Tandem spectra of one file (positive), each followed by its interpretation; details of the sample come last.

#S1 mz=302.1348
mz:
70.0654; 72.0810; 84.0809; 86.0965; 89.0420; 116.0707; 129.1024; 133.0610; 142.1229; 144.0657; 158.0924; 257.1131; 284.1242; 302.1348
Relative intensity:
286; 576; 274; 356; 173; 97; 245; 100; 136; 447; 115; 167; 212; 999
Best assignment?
Main product ions: 144.0657 C6H10NO3+, 86.0965 C5H12N+, 72.0810 C4H10N+. Ion formula probably C12H20N3O6+. Retention time: 20 s.

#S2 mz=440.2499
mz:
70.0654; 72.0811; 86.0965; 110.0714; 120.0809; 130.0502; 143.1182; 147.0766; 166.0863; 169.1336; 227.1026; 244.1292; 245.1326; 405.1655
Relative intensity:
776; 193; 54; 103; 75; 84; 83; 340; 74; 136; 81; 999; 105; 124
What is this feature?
Ion C20H34N5O6+, likely [M+H]+ of C20H33N5O6; structure open. Likely class: Polypeptides. Retention time: 30 s.
Structure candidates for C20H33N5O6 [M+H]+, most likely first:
CC(C)C(NC(=O)C1CCCN1)C(=O)N1CCCC1C(=O)NC(CCC(N)=O)C(=O)O (in silico): 22%
something else: 78%

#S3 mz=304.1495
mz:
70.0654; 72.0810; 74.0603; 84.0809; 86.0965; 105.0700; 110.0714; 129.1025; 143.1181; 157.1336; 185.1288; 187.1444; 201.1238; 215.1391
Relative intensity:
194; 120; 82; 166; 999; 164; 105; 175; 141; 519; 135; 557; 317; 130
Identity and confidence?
Ion C12H22N3O6+, likely [M+H]+ of C12H21N3O6; structure open. Retention time: 31 s.

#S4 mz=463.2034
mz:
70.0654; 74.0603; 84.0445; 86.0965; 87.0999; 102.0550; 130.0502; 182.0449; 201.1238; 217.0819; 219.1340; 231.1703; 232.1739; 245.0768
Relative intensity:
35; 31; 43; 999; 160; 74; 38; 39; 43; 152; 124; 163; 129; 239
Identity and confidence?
Composition C18H31N4O10+; not identified further. Likely class: Polypeptides. Retention time: 38 s.

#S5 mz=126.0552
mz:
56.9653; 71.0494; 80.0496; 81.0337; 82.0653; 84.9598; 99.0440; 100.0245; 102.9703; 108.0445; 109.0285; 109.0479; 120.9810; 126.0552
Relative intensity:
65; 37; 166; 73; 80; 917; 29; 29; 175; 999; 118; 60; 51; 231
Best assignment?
Fragment formulas: 109.0285 C6H5O2+, 108.0445 C6H6NO+, 82.0653 C5H8N+, 81.0337 C5H5O+, 80.0496 C5H6N+. Ion C6H8NO2+, likely [M+H]+ of C6H7NO2; structure open. Likely class: Phenols. Retention time: 44 s.
Structure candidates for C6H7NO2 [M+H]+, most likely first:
4-aminobenzene-1,3-diol, Nc1ccc(O)cc1O: 15%
4-Aminocatechol, Nc1ccc(O)c(O)c1: 12%
3-aminobenzene-1,2-diol, Nc1cccc(O)c1O: 7%
2-aminobenzene-1,3-diol, Nc1c(O)cccc1O: 5%
aminohydroquinone, Nc1cc(O)ccc1O: 4%
something else: 57%

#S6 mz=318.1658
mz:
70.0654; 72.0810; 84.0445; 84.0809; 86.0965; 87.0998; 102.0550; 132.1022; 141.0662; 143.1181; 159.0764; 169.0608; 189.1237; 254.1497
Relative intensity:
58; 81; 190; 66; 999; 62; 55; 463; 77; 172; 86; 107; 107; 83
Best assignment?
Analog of Gly-Ile (CCC(C)C(NC(=O)CN)C(=O)O); mass difference +129.0426, +C5H7NO3. 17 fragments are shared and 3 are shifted. Formula C13H23N3O6, [M+H]+. The formula is firmer than the structure. Retention time: 59 s.

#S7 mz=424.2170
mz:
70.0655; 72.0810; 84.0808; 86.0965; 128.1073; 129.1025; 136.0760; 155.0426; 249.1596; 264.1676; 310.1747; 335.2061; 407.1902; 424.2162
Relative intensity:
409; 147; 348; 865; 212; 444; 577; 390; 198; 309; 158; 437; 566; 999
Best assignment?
Ion C17H31N5NaO6+, likely [M+Na]+ of C17H31N5O6; structure open. Likely class: Polypeptides. Another ion of the same compound would help confirm this. Retention time: 63 s.

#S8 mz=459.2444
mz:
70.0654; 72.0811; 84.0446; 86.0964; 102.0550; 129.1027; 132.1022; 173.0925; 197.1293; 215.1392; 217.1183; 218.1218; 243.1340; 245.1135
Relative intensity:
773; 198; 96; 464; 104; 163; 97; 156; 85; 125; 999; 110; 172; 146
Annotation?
Ion C20H35N4O8+, likely [M+H]+ of C20H34N4O8; structure open. Likely class: Polypeptides. Retention time: 96 s.
Structure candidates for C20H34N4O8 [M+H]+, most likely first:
CCC(C)C(NC(=O)C(N)CCC(=O)O)C(=O)N1CCCC1C(=O)NC(C(=O)O)C(C)O (in silico): 16%
something else: 84%

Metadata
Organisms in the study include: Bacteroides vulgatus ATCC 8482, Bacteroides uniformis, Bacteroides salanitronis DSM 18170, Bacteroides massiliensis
Mass spectrometer: Q Exactive
Preparation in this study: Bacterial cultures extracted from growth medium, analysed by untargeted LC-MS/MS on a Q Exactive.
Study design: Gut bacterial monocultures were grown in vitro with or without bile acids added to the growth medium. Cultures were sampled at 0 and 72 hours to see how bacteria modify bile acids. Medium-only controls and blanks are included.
Sample: strain: Lactobacillus johnsonii
Project: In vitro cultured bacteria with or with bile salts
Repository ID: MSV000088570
